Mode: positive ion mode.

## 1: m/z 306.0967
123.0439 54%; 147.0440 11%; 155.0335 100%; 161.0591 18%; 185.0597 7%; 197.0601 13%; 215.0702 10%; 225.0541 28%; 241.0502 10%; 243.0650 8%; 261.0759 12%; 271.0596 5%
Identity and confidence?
Ion formula probably C15H16NO6+. It comes off at 3.6 min.
Peak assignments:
  123.0439 = C7H7O2+
  147.0440 = C9H7O2+
  155.0335 = C7H7O4+
  161.0591 = C10H9O2+
  185.0597 = C12H9O2+
  197.0601 = C13H9O2+
  215.0702 = C13H11O3+
  225.0541 = C14H9O3+
  241.0502 = C14H9O4+
  243.0650 = C14H11O4+
  261.0759 = C14H13O5+
  271.0596 = C15H11O5+

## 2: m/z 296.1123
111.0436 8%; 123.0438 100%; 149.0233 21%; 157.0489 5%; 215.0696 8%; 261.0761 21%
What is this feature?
Likely formula C14H14O6 ([M+NH4]+, ion C14H18NO6+). It comes off at 2.9 min.
Peak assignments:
  111.0436 = C6H7O2+
  123.0438 = C7H7O2+
  149.0233 = C8H5O3+
  157.0489 = C7H9O4+
  215.0696 = C13H11O3+
  261.0761 = C14H13O5+
Candidates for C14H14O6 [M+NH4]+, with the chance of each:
  17% O=C1C=CC(O)C(C(O)COC(=O)c2ccccc2)O1
  4% O=C1CC2C(COC(=O)c3ccccc3)OC(O)C2O1
  3% O=C1C=CCC(C(O)C(O)c2ccc3c(c2)OCO3)O1 (in silico)
  76% not listed

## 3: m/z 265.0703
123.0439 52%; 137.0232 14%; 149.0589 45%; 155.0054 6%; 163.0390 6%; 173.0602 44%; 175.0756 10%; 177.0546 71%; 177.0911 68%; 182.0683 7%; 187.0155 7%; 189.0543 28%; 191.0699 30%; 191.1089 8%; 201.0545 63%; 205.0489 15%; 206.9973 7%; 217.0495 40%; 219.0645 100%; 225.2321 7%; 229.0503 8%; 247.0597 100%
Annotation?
Likely formula C13H12O6 ([M+H]+, ion C13H13O6+). It comes off at 3.3 min.
Peak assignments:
  123.0439 = C7H7O2+
  137.0232 = C7H5O3+
  149.0589 = C9H9O2+
  163.0390 = C9H7O3+
  173.0602 = C11H9O2+
  175.0756 = C11H11O2+
  177.0546 = C10H9O3+
  177.0911 = C11H13O2+
  189.0543 = C11H9O3+
  191.0699 = C11H11O3+
  201.0545 = C12H9O3+
  205.0489 = C11H9O4+
  217.0495 = C12H9O4+
  219.0645 = C12H11O4+
  247.0597 = C13H11O5+

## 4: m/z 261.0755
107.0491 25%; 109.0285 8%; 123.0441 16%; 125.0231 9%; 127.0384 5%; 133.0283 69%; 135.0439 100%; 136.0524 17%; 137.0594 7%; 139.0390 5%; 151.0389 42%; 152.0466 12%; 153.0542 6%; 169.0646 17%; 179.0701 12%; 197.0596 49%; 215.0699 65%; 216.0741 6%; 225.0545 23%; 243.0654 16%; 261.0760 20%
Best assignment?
Composition C14H13O5+; not identified further. Class: Stilbenes. It comes off at 3.3 min.
Peak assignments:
  107.0491 = C7H7O+
  109.0285 = C6H5O2+
  123.0441 = C7H7O2+
  125.0231 = C6H5O3+
  127.0384 = C6H7O3+
  133.0283 = C8H5O2+
  135.0439 = C8H7O2+
  136.0524 = C8H8O2+•
  137.0594 = C8H9O2+
  139.0390 = C7H7O3+
  151.0389 = C8H7O3+
  152.0466 = C8H8O3+•
  153.0542 = C8H9O3+
  169.0646 = C12H9O+
  179.0701 = C10H11O3+
  197.0596 = C13H9O2+
  215.0699 = C13H11O3+
  225.0545 = C14H9O3+
  243.0654 = C14H11O4+
  261.0760 = C14H13O5+ precursor

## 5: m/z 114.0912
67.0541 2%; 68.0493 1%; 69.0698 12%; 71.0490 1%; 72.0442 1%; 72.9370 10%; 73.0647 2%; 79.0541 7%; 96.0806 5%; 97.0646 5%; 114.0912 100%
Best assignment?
Composition C6H12NO+; not identified further. It comes off at 3.5 min.
Peak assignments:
  67.0541 = C5H7+
  68.0493 = C4H6N+
  69.0698 = C5H9+
  71.0490 = C4H7O+
  72.0442 = C3H6NO+
  73.0647 = C4H9O+
  79.0541 = C6H7+
  96.0806 = C6H10N+
  97.0646 = C6H9O+
  114.0912 = C6H12NO+ precursor

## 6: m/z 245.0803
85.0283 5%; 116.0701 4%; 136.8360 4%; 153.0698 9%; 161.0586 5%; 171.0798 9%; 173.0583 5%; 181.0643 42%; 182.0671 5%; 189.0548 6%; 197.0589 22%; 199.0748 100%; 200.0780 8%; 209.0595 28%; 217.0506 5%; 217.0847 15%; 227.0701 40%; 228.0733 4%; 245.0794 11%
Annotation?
Composition C14H13O4+; not identified further. Possibly formed in the source. It comes off at 3.4 min.
Peak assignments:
  85.0283 = C4H5O2+
  153.0698 = C12H9+
  161.0586 = C10H9O2+
  171.0798 = C12H11O+
  181.0643 = C13H9O+
  189.0548 = C11H9O3+
  197.0589 = C13H9O2+
  199.0748 = C13H11O2+
  209.0595 = C14H9O2+
  217.0847 = C13H13O3+
  227.0701 = C14H11O3+
  245.0794 = C14H13O4+ precursor

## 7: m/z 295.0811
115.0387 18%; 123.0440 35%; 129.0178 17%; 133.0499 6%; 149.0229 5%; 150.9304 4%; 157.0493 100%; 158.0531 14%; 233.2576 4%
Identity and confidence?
Ion formula probably C14H15O7+. It comes off at 3.2 min.
Peak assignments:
  115.0387 = C5H7O3+
  123.0440 = C7H7O2+
  129.0178 = C5H5O4+
  133.0499 = C5H9O4+
  149.0229 = C8H5O3+
  157.0493 = C7H9O4+

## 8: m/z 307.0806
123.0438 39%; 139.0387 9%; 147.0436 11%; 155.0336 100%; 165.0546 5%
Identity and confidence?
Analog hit: 3`,4,4`,5,7-Pentahydroxyflavan | Oc1cc(O)c2c(c1)OC(c1ccc(O)c(O)c1)CC2O | [M+H]+ | delta +15.9949 | +O. (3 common, 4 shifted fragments) Likely C15H14O7, observed as [M+H]+. Most simply an extra oxygen (hydroxylated or oxidized form), position undetermined. The scaffold is a hypothesis. It comes off at 3.4 min.
Peak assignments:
  123.0438 = C7H7O2+
  139.0387 = C7H7O3+
  147.0436 = C9H7O2+
  155.0336 = C7H7O4+
  165.0546 = C9H9O3+

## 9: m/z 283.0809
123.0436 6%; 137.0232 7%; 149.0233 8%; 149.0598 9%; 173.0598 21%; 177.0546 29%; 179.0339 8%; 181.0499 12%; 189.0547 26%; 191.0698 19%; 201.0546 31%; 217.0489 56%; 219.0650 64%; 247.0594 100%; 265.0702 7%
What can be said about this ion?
Likely formula C13H14O7 ([M+H]+, ion C13H15O7+). It comes off at 3.2 min.
Peak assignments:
  123.0436 = C7H7O2+
  137.0232 = C7H5O3+
  149.0233 = C8H5O3+
  149.0598 = C9H9O2+
  173.0598 = C11H9O2+
  177.0546 = C10H9O3+
  179.0339 = C9H7O4+
  181.0499 = C9H9O4+
  189.0547 = C11H9O3+
  191.0698 = C11H11O3+
  201.0546 = C12H9O3+
  217.0489 = C12H9O4+
  219.0650 = C12H11O4+
  247.0594 = C13H11O5+
  265.0702 = C13H13O6+
Candidates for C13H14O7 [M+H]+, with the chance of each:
  8% COc1cc(O)c2c(c1)C(O)C1(CO)OC1(CO)C2=O
  4% O=C(CO)CC1(O)CC(=O)c2c(O)cc(O)cc2C1O (in silico)
  88% not listed

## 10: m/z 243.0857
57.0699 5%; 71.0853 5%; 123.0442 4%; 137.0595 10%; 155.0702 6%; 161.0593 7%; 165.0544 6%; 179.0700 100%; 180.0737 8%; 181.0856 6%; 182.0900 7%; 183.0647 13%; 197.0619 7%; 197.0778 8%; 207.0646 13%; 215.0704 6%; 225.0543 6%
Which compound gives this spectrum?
Likely formula C11H14O6 ([M+H]+, ion C11H15O6+). It comes off at 3.0 min.
Peak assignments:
  57.0699 = C4H9+
  71.0853 = C5H11+
  123.0442 = C7H7O2+
  137.0595 = C8H9O2+
  155.0702 = C8H11O3+
  161.0593 = C10H9O2+
  165.0544 = C9H9O3+
  179.0700 = C10H11O3+
  181.0856 = C10H13O3+
  183.0647 = C9H11O4+
  207.0646 = C11H11O4+

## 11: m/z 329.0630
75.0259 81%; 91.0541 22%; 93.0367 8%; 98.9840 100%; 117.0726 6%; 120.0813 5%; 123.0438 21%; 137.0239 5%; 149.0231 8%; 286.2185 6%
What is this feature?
Composition C15H14NaO7+; not identified further. This ion alone may not settle the call. It comes off at 3.3 min.
Peak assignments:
  91.0541 = C7H7+
  123.0438 = C7H7O2+
  137.0239 = C7H5O3+
  149.0231 = C8H5O3+

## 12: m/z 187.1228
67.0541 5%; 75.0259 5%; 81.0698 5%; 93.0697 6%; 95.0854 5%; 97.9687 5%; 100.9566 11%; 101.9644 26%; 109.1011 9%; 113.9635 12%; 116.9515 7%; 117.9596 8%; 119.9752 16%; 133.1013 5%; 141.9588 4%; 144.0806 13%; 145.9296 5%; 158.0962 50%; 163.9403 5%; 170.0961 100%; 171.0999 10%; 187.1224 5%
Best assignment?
Likely formula C12H14N2 ([M+H]+, ion C12H15N2+). It comes off at 3.8 min.
Peak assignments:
  67.0541 = C5H7+
  81.0698 = C6H9+
  93.0697 = C7H9+
  95.0854 = C7H11+
  109.1011 = C8H13+
  133.1013 = C10H13+
  144.0806 = C10H10N+
  158.0962 = C11H12N+
  170.0961 = C12H12N+
  187.1224 = C12H15N2+ precursor

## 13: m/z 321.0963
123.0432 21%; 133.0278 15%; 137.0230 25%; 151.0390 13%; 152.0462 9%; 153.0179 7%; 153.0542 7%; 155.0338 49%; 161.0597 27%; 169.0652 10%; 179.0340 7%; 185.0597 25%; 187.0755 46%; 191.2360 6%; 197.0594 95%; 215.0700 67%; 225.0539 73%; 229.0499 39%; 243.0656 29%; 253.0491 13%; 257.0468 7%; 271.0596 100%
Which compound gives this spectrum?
Likely formula C16H16O7 ([M+H]+, ion C16H17O7+). It comes off at 3.1 min.
Peak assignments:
  123.0432 = C7H7O2+
  133.0278 = C8H5O2+
  137.0230 = C7H5O3+
  151.0390 = C8H7O3+
  153.0179 = C7H5O4+
  153.0542 = C8H9O3+
  155.0338 = C7H7O4+
  161.0597 = C10H9O2+
  169.0652 = C12H9O+
  179.0340 = C9H7O4+
  185.0597 = C12H9O2+
  187.0755 = C12H11O2+
  197.0594 = C13H9O2+
  215.0700 = C13H11O3+
  225.0539 = C14H9O3+
  229.0499 = C13H9O4+
  243.0656 = C14H11O4+
  253.0491 = C15H9O4+
  271.0596 = C15H11O5+

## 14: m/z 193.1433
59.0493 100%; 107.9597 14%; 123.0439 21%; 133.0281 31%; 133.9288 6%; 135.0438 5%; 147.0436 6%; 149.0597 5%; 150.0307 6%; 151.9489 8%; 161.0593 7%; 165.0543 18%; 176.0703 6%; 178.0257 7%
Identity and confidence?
Likely formula C9H20O4 ([M+H]+, ion C9H21O4+). Class: Organooxygen compounds. It comes off at 3.5 min.
Peak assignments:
  59.0493 = C3H7O+
Candidates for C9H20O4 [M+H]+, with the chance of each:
  11% 2-[2-(2-hydroxypropoxy)propoxy]propan-1-ol, CC(O)COC(C)COC(C)CO
  89% not listed

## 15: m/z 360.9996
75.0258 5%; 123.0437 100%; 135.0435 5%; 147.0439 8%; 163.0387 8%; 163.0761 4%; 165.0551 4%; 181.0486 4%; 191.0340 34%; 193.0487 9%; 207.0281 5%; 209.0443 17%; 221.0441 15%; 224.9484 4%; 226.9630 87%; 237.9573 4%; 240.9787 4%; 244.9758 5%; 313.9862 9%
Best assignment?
No confident match or formula. It comes off at 3.1 min.

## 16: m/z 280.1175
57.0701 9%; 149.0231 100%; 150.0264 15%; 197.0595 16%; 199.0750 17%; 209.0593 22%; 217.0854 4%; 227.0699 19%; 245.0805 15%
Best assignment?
Composition C14H18NO5+; not identified further. This ion alone may not settle the call. It comes off at 3.4 min.
Peak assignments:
  57.0701 = C4H9+
  149.0231 = C8H5O3+
  197.0595 = C13H9O2+
  199.0750 = C13H11O2+
  209.0593 = C14H9O2+
  217.0854 = C13H13O3+
  227.0699 = C14H11O3+
  245.0805 = C14H13O4+

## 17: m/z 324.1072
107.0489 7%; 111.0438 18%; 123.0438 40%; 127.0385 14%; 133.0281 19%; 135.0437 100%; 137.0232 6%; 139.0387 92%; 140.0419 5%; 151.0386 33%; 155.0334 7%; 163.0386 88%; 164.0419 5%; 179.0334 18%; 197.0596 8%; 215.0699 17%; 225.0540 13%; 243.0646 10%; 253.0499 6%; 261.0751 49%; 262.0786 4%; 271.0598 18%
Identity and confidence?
Likely formula C15H14O7 ([M+NH4]+, ion C15H18NO7+). It comes off at 3.1 min.
Peak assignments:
  107.0489 = C7H7O+
  111.0438 = C6H7O2+
  123.0438 = C7H7O2+
  127.0385 = C6H7O3+
  133.0281 = C8H5O2+
  135.0437 = C8H7O2+
  137.0232 = C7H5O3+
  139.0387 = C7H7O3+
  151.0386 = C8H7O3+
  155.0334 = C7H7O4+
  163.0386 = C9H7O3+
  179.0334 = C9H7O4+
  197.0596 = C13H9O2+
  215.0699 = C13H11O3+
  225.0540 = C14H9O3+
  243.0646 = C14H11O4+
  253.0499 = C15H9O4+
  261.0751 = C14H13O5+
  271.0598 = C15H11O5+

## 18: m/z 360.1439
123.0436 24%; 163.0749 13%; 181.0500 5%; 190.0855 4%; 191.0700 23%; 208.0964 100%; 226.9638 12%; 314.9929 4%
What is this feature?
Likely formula C19H21NO6 ([M+H]+, ion C19H22NO6+). Class: Flavonoids. It comes off at 3.4 min.
Peak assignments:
  123.0436 = C7H7O2+
  163.0749 = C10H11O2+
  181.0500 = C9H9O4+
  190.0855 = C11H12NO2+
  191.0700 = C11H11O3+
  208.0964 = C11H14NO3+
Candidates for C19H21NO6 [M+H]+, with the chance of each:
  12% Oc1ccc(C2Oc3cc(O)c(C4CCCN4)c(O)c3CC2O)cc1O (in silico)
  3% Oc1ccc(C2Oc3c(c(O)cc(O)c3C3CCCN3)CC2O)cc1O (in silico)
  85% not listed

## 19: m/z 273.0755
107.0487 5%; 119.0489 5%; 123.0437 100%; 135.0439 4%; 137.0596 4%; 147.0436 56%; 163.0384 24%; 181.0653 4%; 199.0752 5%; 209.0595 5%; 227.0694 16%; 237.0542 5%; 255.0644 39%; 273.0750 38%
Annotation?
Likely formula C15H12O5 ([M+H]+, ion C15H13O5+). It comes off at 3.5 min.
Peak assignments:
  107.0487 = C7H7O+
  119.0489 = C8H7O+
  123.0437 = C7H7O2+
  135.0439 = C8H7O2+
  137.0596 = C8H9O2+
  147.0436 = C9H7O2+
  163.0384 = C9H7O3+
  181.0653 = C13H9O+
  199.0752 = C13H11O2+
  209.0595 = C14H9O2+
  227.0694 = C14H11O3+
  237.0542 = C15H9O3+
  255.0644 = C15H11O4+
  273.0750 = C15H13O5+ precursor

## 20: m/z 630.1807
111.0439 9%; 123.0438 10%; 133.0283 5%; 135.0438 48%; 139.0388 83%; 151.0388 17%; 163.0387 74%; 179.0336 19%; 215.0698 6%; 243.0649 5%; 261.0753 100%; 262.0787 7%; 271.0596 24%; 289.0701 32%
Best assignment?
Likely formula C30H28O14 ([M+NH4]+, ion C30H32NO14+). It comes off at 3.0 min.
Peak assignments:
  111.0439 = C6H7O2+
  123.0438 = C7H7O2+
  133.0283 = C8H5O2+
  135.0438 = C8H7O2+
  139.0388 = C7H7O3+
  151.0388 = C8H7O3+
  163.0387 = C9H7O3+
  179.0336 = C9H7O4+
  215.0698 = C13H11O3+
  243.0649 = C14H11O4+
  261.0753 = C14H13O5+
  271.0596 = C15H11O5+
  289.0701 = C15H13O6+

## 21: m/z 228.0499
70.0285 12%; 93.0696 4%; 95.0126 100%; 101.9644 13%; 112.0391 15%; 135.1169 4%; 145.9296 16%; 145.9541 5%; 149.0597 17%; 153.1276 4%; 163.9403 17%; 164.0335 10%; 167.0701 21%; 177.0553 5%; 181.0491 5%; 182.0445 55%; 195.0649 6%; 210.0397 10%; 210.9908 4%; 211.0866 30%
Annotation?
Likely formula C9H9NO6 ([M+H]+, ion C9H10NO6+). Class: Carboxylic acids and derivatives. It comes off at 3.1 min.
Peak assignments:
  70.0285 = C3H4NO+
  93.0696 = C7H9+
  95.0126 = C5H3O2+
  112.0391 = C5H6NO2+
  164.0335 = C8H6NO3+
  182.0445 = C8H8NO4+
  210.0397 = C9H8NO5+
Candidates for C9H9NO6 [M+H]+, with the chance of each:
  17% 2-(furan-2-carbonylamino)butanedioic acid, O=C(O)CC(NC(=O)c1ccco1)C(=O)O (in silico)
  83% not listed

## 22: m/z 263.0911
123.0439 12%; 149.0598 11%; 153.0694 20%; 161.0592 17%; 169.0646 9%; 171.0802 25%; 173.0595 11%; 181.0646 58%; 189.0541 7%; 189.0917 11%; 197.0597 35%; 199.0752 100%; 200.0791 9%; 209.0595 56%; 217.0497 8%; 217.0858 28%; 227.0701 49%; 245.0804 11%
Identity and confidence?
Composition C14H15O5+; not identified further. It comes off at 3.4 min.
Peak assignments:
  123.0439 = C7H7O2+
  149.0598 = C9H9O2+
  153.0694 = C12H9+
  161.0592 = C10H9O2+
  169.0646 = C12H9O+
  171.0802 = C12H11O+
  173.0595 = C11H9O2+
  181.0646 = C13H9O+
  189.0541 = C11H9O3+
  189.0917 = C12H13O2+
  197.0597 = C13H9O2+
  199.0752 = C13H11O2+
  209.0595 = C14H9O2+
  217.0497 = C12H9O4+
  217.0858 = C13H13O3+
  227.0701 = C14H11O3+
  245.0804 = C14H13O4+

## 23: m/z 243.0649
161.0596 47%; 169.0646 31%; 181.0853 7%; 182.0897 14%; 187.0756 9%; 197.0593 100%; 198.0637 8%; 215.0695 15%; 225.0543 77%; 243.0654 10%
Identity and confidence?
Composition C14H11O4+; not identified further. Possibly formed in the source. It comes off at 3.6 min.
Peak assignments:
  161.0596 = C10H9O2+
  169.0646 = C12H9O+
  187.0756 = C12H11O2+
  197.0593 = C13H9O2+
  215.0695 = C13H11O3+
  225.0543 = C14H9O3+
  243.0654 = C14H11O4+ precursor

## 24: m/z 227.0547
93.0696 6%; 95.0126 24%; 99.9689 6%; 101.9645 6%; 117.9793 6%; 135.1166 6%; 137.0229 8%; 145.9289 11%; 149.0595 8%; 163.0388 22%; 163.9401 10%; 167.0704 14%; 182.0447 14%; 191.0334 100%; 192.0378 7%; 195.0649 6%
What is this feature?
Likely formula C10H10O6 ([M+H]+, ion C10H11O6+). It comes off at 3.3 min.
Peak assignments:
  93.0696 = C7H9+
  95.0126 = C5H3O2+
  137.0229 = C7H5O3+
  149.0595 = C9H9O2+
  163.0388 = C9H7O3+
  191.0334 = C10H7O4+

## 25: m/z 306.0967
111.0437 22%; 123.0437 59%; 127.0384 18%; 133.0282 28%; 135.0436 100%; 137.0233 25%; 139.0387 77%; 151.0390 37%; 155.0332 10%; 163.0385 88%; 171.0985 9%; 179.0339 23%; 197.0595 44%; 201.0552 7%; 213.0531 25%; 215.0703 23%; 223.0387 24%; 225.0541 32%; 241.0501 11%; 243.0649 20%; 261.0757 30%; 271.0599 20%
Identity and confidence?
Likely formula C15H12O6 ([M+NH4]+, ion C15H16NO6+). It comes off at 2.9 min.
Peak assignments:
  111.0437 = C6H7O2+
  123.0437 = C7H7O2+
  127.0384 = C6H7O3+
  133.0282 = C8H5O2+
  135.0436 = C8H7O2+
  137.0233 = C7H5O3+
  139.0387 = C7H7O3+
  151.0390 = C8H7O3+
  155.0332 = C7H7O4+
  163.0385 = C9H7O3+
  179.0339 = C9H7O4+
  197.0595 = C13H9O2+
  201.0552 = C12H9O3+
  215.0703 = C13H11O3+
  225.0541 = C14H9O3+
  241.0501 = C14H9O4+
  243.0649 = C14H11O4+
  261.0757 = C14H13O5+
  271.0599 = C15H11O5+

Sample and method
Organisms in the study include: Aspergillaceae sp., Meruliaceae sp.
Acquired on: Q Exactive Plus
Sample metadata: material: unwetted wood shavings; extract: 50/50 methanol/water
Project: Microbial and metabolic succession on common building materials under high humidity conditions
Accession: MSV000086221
